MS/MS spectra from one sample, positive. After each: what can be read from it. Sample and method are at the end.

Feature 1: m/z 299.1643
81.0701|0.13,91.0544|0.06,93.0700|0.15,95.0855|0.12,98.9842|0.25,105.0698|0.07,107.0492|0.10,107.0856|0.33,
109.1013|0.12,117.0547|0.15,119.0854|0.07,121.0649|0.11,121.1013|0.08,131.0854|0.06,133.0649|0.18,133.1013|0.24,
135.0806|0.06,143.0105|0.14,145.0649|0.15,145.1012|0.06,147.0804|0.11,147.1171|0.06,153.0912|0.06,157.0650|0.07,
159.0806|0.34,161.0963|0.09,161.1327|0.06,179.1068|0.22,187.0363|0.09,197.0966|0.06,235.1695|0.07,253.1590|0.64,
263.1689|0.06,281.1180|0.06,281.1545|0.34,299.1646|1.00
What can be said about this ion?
Composition C19H23O3+; not identified further. Class: Steroids and steroid derivatives. (p = 1.00). It comes off at 466 s.
Assigned peaks: m/z 81.0701 C6H9+; m/z 91.0544 C7H7+; m/z 93.0700 C7H9+; m/z 95.0855 C7H11+; m/z 105.0698 C8H9+; m/z 107.0492 C7H7O+; m/z 107.0856 C8H11+; m/z 109.1013 C8H13+; m/z 117.0547 C5H9O3+; m/z 119.0854 C9H11+; m/z 121.0649 C8H9O+; m/z 121.1013 C9H13+; m/z 131.0854 C10H11+; m/z 133.0649 C9H9O+; m/z 135.0806 C9H11O+; m/z 145.0649 C10H9O+; m/z 145.1012 C11H13+; m/z 147.0804 C10H11O+; m/z 147.1171 C11H15+; m/z 153.0912 C9H13O2+; m/z 157.0650 C11H9O+; m/z 159.0806 C11H11O+; m/z 161.0963 C11H13O+; m/z 161.1327 C12H17+; m/z 179.1068 C11H15O2+; m/z 197.0966 C14H13O+; m/z 253.1590 C18H21O+ (CH2O2 lost); m/z 281.1545 C19H21O2+ (H2O lost); m/z 299.1646 precursor

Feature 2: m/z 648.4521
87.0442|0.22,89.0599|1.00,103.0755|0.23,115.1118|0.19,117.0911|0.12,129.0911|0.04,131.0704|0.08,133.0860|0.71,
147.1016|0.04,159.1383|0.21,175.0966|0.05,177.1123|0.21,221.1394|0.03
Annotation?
C30H66NO13+; most likely C30H62O13 as [M+NH4]+. No structure assigned. Class: Organooxygen compounds. (p = 0.99). It comes off at 468 s.
Assigned peaks: m/z 87.0442 C4H7O2+; m/z 89.0599 C4H9O2+; m/z 103.0755 C5H11O2+; m/z 115.1118 C7H15O+; m/z 117.0911 C6H13O2+; m/z 129.0911 C7H13O2+; m/z 131.0704 C6H11O3+; m/z 147.1016 C7H15O3+; m/z 159.1383 C9H19O2+; m/z 175.0966 C8H15O4+; m/z 177.1123 C8H17O4+

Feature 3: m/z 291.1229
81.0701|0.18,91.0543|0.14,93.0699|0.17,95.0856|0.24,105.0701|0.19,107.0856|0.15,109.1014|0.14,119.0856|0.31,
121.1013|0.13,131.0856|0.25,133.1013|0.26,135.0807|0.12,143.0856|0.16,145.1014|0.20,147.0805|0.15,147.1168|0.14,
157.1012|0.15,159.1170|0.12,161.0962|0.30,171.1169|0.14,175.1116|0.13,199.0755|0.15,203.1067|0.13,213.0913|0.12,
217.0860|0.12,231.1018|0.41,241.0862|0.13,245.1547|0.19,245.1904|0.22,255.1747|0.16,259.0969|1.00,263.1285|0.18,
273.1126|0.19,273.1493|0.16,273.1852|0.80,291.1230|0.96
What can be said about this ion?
Composition C16H19O5+; not identified further. (p = 0.99). It comes off at 470 s.
Assigned peaks: m/z 81.0701 C6H9+; m/z 91.0543 C7H7+; m/z 93.0699 C7H9+; m/z 95.0856 C7H11+; m/z 105.0701 C8H9+; m/z 107.0856 C8H11+; m/z 109.1014 C8H13+; m/z 119.0856 C9H11+; m/z 121.1013 C9H13+; m/z 131.0856 C10H11+; m/z 135.0807 C9H11O+; m/z 143.0856 C11H11+; m/z 145.1014 C11H13+; m/z 147.0805 C10H11O+; m/z 147.1168 C11H15+; m/z 157.1012 C12H13+; m/z 159.1170 C12H15+; m/z 161.0962 C11H13O+; m/z 171.1169 C13H15+; m/z 175.1116 C12H15O+; m/z 199.0755 C13H11O2+ (C3H8O3 lost); m/z 203.1067 C13H15O2+ (C3H4O3 lost); m/z 213.0913 C14H13O2+ (C2H6O3 lost); m/z 217.0860 C13H13O3+ (C3H6O2 lost); m/z 231.1018 C14H15O3+ (C2H4O2 lost); m/z 241.0862 C15H13O3+ (CH6O2 lost); m/z 259.0969 C15H15O4+ (CH4O lost); m/z 263.1285 C15H19O4+ (CO lost); m/z 273.1126 C16H17O4+ (H2O lost); m/z 291.1230 precursor

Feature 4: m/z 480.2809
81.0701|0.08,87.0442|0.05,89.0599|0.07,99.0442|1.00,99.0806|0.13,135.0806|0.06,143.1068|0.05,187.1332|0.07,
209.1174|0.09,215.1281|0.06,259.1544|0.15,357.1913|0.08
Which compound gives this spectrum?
C22H42NO10+; most likely C22H38O10 as [M+NH4]+. No structure assigned. (p = 0.99). It comes off at 490 s.
Assigned peaks: m/z 81.0701 C6H9+; m/z 87.0442 C4H7O2+; m/z 89.0599 C4H9O2+; m/z 99.0442 C5H7O2+; m/z 99.0806 C6H11O+; m/z 135.0806 C9H11O+; m/z 143.1068 C8H15O2+; m/z 187.1332 C10H19O3+; m/z 209.1174 C12H17O3+; m/z 215.1281 C11H19O4+; m/z 259.1544 C13H23O5+

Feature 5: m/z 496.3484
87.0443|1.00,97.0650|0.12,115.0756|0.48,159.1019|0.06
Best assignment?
C24H50NO9+; most likely C24H46O9 as [M+NH4]+. No structure assigned. (p = 0.95). It comes off at 499 s.
Assigned peaks: m/z 87.0443 C4H7O2+; m/z 97.0650 C6H9O+; m/z 115.0756 C6H11O2+; m/z 159.1019 C8H15O3+

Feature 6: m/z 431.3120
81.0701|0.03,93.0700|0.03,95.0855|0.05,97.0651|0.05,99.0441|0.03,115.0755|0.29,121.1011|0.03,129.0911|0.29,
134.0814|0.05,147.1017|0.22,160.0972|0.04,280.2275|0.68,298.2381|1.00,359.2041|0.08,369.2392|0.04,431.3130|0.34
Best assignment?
C22H43N2O6+; most likely C22H42N2O6 as [M+H]+. No structure assigned. (p = 0.94). It comes off at 499 s.
Possible structures for C22H42N2O6 [M+H]+ (probability): O=C(O)CCCCCCCCCCCCCC(=O)NCCN(CCO)CCC(=O)O (in silico) 0.09; CCCCCCCCCCC(CCC(=O)O)C(=O)NCCN(CCO)CCC(=O)O 0.07; something else 0.84
Assigned peaks: m/z 95.0855 C7H11+; m/z 97.0651 C6H9O+; m/z 115.0755 C6H11O2+; m/z 129.0911 C7H13O2+; m/z 134.0814 C5H12NO3+; m/z 147.1017 C7H15O3+; m/z 160.0972 C7H14NO3+; m/z 280.2275 C17H30NO2+; m/z 298.2381 C17H32NO3+; m/z 369.2392 C19H33N2O5+ (C3H10O lost); m/z 431.3130 precursor

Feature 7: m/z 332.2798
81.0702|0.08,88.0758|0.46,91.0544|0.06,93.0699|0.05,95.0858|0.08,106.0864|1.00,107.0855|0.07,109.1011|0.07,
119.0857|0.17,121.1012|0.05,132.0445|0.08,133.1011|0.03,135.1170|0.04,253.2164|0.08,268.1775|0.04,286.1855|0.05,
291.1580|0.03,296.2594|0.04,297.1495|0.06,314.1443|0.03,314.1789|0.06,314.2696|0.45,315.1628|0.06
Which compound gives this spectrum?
C18H38NO4+; most likely C18H37NO4 as [M+H]+. No structure assigned. Class: Fatty Acyls. (p = 0.95). It comes off at 503 s.
Possible structures for C18H37NO4 [M+H]+ (probability): O=C(CCCCCCCCCCCCCO)N(CCO)CCO (in silico) 0.07; CCCCCCC(O)CCCCCCC(=O)N(CCO)CCO (in silico) 0.03; something else 0.90
Assigned peaks: m/z 81.0702 C6H9+; m/z 88.0758 C4H10NO+; m/z 91.0544 C7H7+; m/z 93.0699 C7H9+; m/z 95.0858 C7H11+; m/z 106.0864 C4H12NO2+; m/z 107.0855 C8H11+; m/z 109.1011 C8H13+; m/z 119.0857 C9H11+; m/z 121.1012 C9H13+; m/z 253.2164 C16H29O2+ (C2H9NO2 lost); m/z 296.2594 C18H34NO2+ (2 H2O lost); m/z 314.2696 C18H36NO3+ (H2O lost)

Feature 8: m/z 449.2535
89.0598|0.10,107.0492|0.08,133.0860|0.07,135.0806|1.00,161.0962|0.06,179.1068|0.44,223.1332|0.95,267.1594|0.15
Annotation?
C25H37O7+; most likely C25H36O7 as [M+H]+. No structure assigned. Class: Benzene and substituted derivatives. (p = 0.98). It comes off at 503 s.
Possible structures for C25H36O7 [M+H]+ (probability): CC(C)(c1ccc(OCCOCCO)cc1)c1ccc(OCCOCCOCCO)cc1 (in silico) 0.14; CC(C)(c1ccc(OCCOCCO)cc1)c1ccc(OCCOCCO)c(CCO)c1 0.07; CC(C)(c1ccc(OCCO)cc1)c1ccc(OCCOCCOCCOCCO)cc1 (in silico) 0.05; something else 0.74
Assigned peaks: m/z 107.0492 C7H7O+; m/z 135.0806 C9H11O+; m/z 161.0962 C11H13O+; m/z 179.1068 C11H15O2+; m/z 223.1332 C13H19O3+; m/z 267.1594 C15H23O4+

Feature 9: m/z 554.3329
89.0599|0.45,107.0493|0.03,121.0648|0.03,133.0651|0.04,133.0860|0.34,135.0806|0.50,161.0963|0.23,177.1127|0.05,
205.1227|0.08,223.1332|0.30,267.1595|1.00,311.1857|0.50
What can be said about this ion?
Composition C29H48NO9+; not identified further. Class: Benzene and substituted derivatives. (p = 0.98). It comes off at 512 s.
Assigned peaks: m/z 89.0599 C4H9O2+; m/z 133.0651 C9H9O+; m/z 135.0806 C9H11O+; m/z 161.0963 C11H13O+; m/z 177.1127 C8H17O4+; m/z 205.1227 C13H17O2+; m/z 223.1332 C13H19O3+; m/z 267.1595 C15H23O4+; m/z 311.1857 C17H27O5+

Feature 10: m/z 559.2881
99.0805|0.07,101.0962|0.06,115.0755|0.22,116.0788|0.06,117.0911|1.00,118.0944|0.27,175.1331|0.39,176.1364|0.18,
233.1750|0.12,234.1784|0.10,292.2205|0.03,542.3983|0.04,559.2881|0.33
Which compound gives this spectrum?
C29H44NaO9+; most likely C29H44O9 as [M+Na]+. No structure assigned. Class: Benzene and substituted derivatives. This ion alone may not settle the call. (p = 0.91). It comes off at 512 s.
Assigned peaks: m/z 99.0805 C6H11O+; m/z 101.0962 C6H13O+; m/z 115.0755 C6H11O2+; m/z 117.0911 C6H13O2+; m/z 175.1331 C9H19O3+; m/z 233.1750 C12H25O4+; m/z 559.2881 precursor

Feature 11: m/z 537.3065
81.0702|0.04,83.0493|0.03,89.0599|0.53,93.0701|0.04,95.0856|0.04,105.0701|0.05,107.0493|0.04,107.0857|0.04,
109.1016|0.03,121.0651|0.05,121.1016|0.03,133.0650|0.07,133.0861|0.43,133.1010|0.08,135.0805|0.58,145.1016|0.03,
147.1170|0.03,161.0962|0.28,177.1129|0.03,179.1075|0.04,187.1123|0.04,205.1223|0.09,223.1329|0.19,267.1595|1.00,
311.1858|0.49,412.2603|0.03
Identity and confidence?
C29H45O9+; most likely C29H44O9 as [M+H]+. No structure assigned. Class: Benzene and substituted derivatives. (p = 0.95). It comes off at 513 s.
Possible structures for C29H44O9 [M+H]+ (probability): CC(C)(c1ccc(OCCOCCOCCO)cc1)c1ccc(OCCOCCOCCOCCO)cc1 (in silico) 0.19; CC(C)(c1ccc(OCCOCCOCCO)cc1)c1ccc(OCCOCCOCCO)c(CCO)c1 0.07; something else 0.74
Assigned peaks: m/z 81.0702 C6H9+; m/z 89.0599 C4H9O2+; m/z 95.0856 C7H11+; m/z 105.0701 C8H9+; m/z 107.0857 C8H11+; m/z 121.0651 C8H9O+; m/z 133.0650 C9H9O+; m/z 135.0805 C9H11O+; m/z 161.0962 C11H13O+; m/z 187.1123 C13H15O+; m/z 205.1223 C13H17O2+; m/z 223.1329 C13H19O3+; m/z 267.1595 C15H23O4+; m/z 311.1858 C17H27O5+

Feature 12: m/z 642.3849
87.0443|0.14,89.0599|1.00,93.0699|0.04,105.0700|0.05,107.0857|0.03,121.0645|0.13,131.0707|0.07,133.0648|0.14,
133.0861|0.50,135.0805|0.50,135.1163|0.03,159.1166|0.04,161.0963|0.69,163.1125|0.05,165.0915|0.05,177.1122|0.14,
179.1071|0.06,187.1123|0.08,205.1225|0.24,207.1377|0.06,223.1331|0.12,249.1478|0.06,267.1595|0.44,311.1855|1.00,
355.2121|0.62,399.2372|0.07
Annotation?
C33H56NO11+; most likely C33H52O11 as [M+NH4]+. No structure assigned. (p = 0.94). It comes off at 519 s.
Possible structures for C33H52O11 [M+NH4]+ (probability): CC(C)(c1ccc(OCCOCCOCCOCCO)cc1)c1ccc(OCCOCCOCCOCCOCCO)cc1 (in silico) 0.19; something else 0.81
Assigned peaks: m/z 87.0443 C4H7O2+; m/z 89.0599 C4H9O2+; m/z 105.0700 C8H9+; m/z 121.0645 C8H9O+; m/z 131.0707 C6H11O3+; m/z 133.0648 C9H9O+; m/z 135.0805 C9H11O+; m/z 161.0963 C11H13O+; m/z 163.1125 C11H15O+; m/z 165.0915 C10H13O2+; m/z 177.1122 C8H17O4+; m/z 179.1071 C11H15O2+; m/z 187.1123 C13H15O+; m/z 205.1225 C13H17O2+; m/z 207.1377 C13H19O2+; m/z 223.1331 C13H19O3+; m/z 249.1478 C15H21O3+; m/z 267.1595 C15H23O4+; m/z 311.1855 C17H27O5+; m/z 355.2121 C19H31O6+; m/z 399.2372 C21H35O7+

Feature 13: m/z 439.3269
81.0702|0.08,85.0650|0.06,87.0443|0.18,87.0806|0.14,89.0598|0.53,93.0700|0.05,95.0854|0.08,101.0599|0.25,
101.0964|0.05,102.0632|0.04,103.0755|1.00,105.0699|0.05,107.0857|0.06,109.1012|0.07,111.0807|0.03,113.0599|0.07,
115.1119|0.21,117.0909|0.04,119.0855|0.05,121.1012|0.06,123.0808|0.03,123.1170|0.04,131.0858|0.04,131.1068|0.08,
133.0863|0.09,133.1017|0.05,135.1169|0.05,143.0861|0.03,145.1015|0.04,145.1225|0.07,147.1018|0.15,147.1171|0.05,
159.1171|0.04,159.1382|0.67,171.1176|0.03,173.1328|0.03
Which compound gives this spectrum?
C22H47O8+; most likely C22H46O8 as [M+H]+. No structure assigned. Class: Organooxygen compounds. (p = 0.98). It comes off at 527 s.
Possible structures for C22H46O8 [M+H]+ (probability): CCCCOCCOCCOCCOCCOCCOCCOCCOCCCC 0.10; something else 0.90
Assigned peaks: m/z 81.0702 C6H9+; m/z 85.0650 C5H9O+; m/z 87.0443 C4H7O2+; m/z 87.0806 C5H11O+; m/z 89.0598 C4H9O2+; m/z 93.0700 C7H9+; m/z 95.0854 C7H11+; m/z 101.0599 C5H9O2+; m/z 101.0964 C6H13O+; m/z 103.0755 C5H11O2+; m/z 105.0699 C8H9+; m/z 107.0857 C8H11+; m/z 109.1012 C8H13+; m/z 113.0599 C6H9O2+; m/z 115.1119 C7H15O+; m/z 117.0909 C6H13O2+; m/z 119.0855 C9H11+; m/z 121.1012 C9H13+; m/z 131.1068 C7H15O2+; m/z 135.1169 C10H15+; m/z 145.1015 C11H13+; m/z 145.1225 C8H17O2+; m/z 147.1018 C7H15O3+; m/z 147.1171 C11H15+; m/z 159.1382 C9H19O2+

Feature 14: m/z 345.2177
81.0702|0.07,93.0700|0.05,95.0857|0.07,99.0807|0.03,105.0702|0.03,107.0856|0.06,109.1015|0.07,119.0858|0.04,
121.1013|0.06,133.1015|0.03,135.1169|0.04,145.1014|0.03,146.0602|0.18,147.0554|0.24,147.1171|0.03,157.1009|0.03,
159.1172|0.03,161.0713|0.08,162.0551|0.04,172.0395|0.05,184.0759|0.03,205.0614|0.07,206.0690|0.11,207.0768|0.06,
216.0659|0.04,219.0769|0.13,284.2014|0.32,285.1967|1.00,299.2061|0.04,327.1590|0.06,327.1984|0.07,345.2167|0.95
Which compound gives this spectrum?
C20H29N2O3+; most likely C20H28N2O3 as [M+H]+. No structure assigned. (p = 0.82). It comes off at 538 s.
Assigned peaks: m/z 81.0702 C6H9+; m/z 93.0700 C7H9+; m/z 95.0857 C7H11+; m/z 107.0856 C8H11+; m/z 109.1015 C8H13+; m/z 119.0858 C9H11+; m/z 121.1013 C9H13+; m/z 146.0602 C9H8NO+; m/z 147.0554 C8H7N2O+; m/z 161.0713 C9H9N2O+; m/z 162.0551 C9H8NO2+; m/z 172.0395 C10H6NO2+; m/z 205.0614 C10H9N2O3+; m/z 206.0690 C10H10N2O3+•; m/z 207.0768 C10H11N2O3+; m/z 216.0659 C12H10NO3+; m/z 219.0769 C11H11N2O3+; m/z 284.2014 C19H26NO+ (CH3NO2 lost); m/z 285.1967 C18H25N2O+ (C2H4O2 lost); m/z 345.2167 precursor

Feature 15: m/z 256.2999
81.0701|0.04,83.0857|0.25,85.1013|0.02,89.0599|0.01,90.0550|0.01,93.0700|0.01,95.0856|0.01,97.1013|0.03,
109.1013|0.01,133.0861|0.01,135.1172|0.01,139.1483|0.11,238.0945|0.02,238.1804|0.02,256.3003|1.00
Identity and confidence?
Best ion formula, uncertain: C17H38N+. Class: Organonitrogen compounds. (p = 0.69). It comes off at 543 s.
Assigned peaks: m/z 83.0857 C6H11+; m/z 85.1013 C6H13+; m/z 97.1013 C7H13+; m/z 139.1483 C10H19+; m/z 256.3003 precursor

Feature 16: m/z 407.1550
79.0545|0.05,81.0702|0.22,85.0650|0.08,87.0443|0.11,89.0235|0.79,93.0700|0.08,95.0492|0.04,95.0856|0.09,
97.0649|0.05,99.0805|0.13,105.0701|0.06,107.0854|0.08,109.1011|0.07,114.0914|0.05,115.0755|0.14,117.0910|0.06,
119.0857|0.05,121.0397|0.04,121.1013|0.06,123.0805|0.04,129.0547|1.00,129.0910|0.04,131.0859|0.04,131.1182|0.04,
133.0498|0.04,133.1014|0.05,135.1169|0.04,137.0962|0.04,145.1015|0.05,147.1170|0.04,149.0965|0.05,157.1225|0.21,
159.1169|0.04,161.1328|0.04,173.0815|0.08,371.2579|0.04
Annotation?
Best ion formula, uncertain: C17H27O11+. (p = 0.56). It comes off at 551 s.
Possible structures for C17H26O11 [M+H]+ (probability): C=CCOC(=O)OCCOCCOC(=O)OCCOCCOC(=O)OCC=C (in silico) 0.12; something else 0.88
Assigned peaks: m/z 79.0545 C6H7+; m/z 81.0702 C6H9+; m/z 85.0650 C5H9O+; m/z 87.0443 C4H7O2+; m/z 89.0235 C3H5O3+; m/z 93.0700 C7H9+; m/z 95.0856 C7H11+; m/z 97.0649 C6H9O+; m/z 99.0805 C6H11O+; m/z 105.0701 C8H9+; m/z 107.0854 C8H11+; m/z 109.1011 C8H13+; m/z 115.0755 C6H11O2+; m/z 117.0910 C6H13O2+; m/z 119.0857 C9H11+; m/z 121.1013 C9H13+; m/z 129.0547 C6H9O3+; m/z 131.0859 C10H11+; m/z 133.0498 C5H9O4+; m/z 145.1015 C11H13+; m/z 147.1170 C11H15+; m/z 149.0965 C10H13O+; m/z 157.1225 C9H17O2+; m/z 173.0815 C8H13O4+

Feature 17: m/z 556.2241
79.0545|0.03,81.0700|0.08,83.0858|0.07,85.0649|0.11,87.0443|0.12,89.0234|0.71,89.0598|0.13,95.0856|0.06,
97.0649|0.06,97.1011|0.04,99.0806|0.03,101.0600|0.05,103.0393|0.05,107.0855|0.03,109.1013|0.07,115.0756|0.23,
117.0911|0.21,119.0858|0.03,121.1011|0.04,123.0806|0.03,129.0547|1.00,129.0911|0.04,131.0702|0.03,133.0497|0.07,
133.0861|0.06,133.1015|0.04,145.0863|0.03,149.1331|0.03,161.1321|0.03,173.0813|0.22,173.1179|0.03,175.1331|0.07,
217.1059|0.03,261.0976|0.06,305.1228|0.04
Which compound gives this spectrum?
Best ion formula, uncertain: C22H38NO15+. (p = 0.71). It comes off at 571 s.
Assigned peaks: m/z 81.0700 C6H9+; m/z 83.0858 C6H11+; m/z 85.0649 C5H9O+; m/z 87.0443 C4H7O2+; m/z 89.0234 C3H5O3+; m/z 89.0598 C4H9O2+; m/z 95.0856 C7H11+; m/z 97.0649 C6H9O+; m/z 101.0600 C5H9O2+; m/z 103.0393 C4H7O3+; m/z 109.1013 C8H13+; m/z 115.0756 C6H11O2+; m/z 117.0911 C6H13O2+; m/z 129.0547 C6H9O3+; m/z 133.0497 C5H9O4+; m/z 173.0813 C8H13O4+; m/z 175.1331 C9H19O3+; m/z 261.0976 C11H17O7+

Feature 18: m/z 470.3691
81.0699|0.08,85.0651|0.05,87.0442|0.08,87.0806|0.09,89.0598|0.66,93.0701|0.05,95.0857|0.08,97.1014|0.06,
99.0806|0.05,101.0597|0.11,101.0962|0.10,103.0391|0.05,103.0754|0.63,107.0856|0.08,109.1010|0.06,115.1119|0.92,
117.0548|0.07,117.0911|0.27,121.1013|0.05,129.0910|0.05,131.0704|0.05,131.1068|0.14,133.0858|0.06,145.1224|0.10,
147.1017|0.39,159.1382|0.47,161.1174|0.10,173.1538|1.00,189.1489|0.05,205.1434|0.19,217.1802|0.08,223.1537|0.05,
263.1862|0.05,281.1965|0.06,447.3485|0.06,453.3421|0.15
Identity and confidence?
C23H52NO8+; most likely C23H48O8 as [M+NH4]+. No structure assigned. Class: Organooxygen compounds. (p = 0.95). It comes off at 572 s.
Assigned peaks: m/z 81.0699 C6H9+; m/z 85.0651 C5H9O+; m/z 87.0442 C4H7O2+; m/z 87.0806 C5H11O+; m/z 89.0598 C4H9O2+; m/z 93.0701 C7H9+; m/z 95.0857 C7H11+; m/z 97.1014 C7H13+; m/z 99.0806 C6H11O+; m/z 101.0597 C5H9O2+; m/z 101.0962 C6H13O+; m/z 103.0391 C4H7O3+; m/z 103.0754 C5H11O2+; m/z 107.0856 C8H11+; m/z 109.1010 C8H13+; m/z 115.1119 C7H15O+; m/z 117.0548 C5H9O3+; m/z 117.0911 C6H13O2+; m/z 121.1013 C9H13+; m/z 129.0910 C7H13O2+; m/z 131.0704 C6H11O3+; m/z 131.1068 C7H15O2+; m/z 145.1224 C8H17O2+; m/z 147.1017 C7H15O3+; m/z 159.1382 C9H19O2+; m/z 161.1174 C8H17O3+; m/z 173.1538 C10H21O2+; m/z 189.1489 C10H21O3+; m/z 205.1434 C10H21O4+; m/z 217.1802 C12H25O3+; m/z 223.1537 C10H23O5+; m/z 281.1965 C13H29O6+; m/z 453.3421 C23H49O8+ (NH3 lost)

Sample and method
Source given for the study: environmental samples
Mass spectrometer: Q Exactive
Study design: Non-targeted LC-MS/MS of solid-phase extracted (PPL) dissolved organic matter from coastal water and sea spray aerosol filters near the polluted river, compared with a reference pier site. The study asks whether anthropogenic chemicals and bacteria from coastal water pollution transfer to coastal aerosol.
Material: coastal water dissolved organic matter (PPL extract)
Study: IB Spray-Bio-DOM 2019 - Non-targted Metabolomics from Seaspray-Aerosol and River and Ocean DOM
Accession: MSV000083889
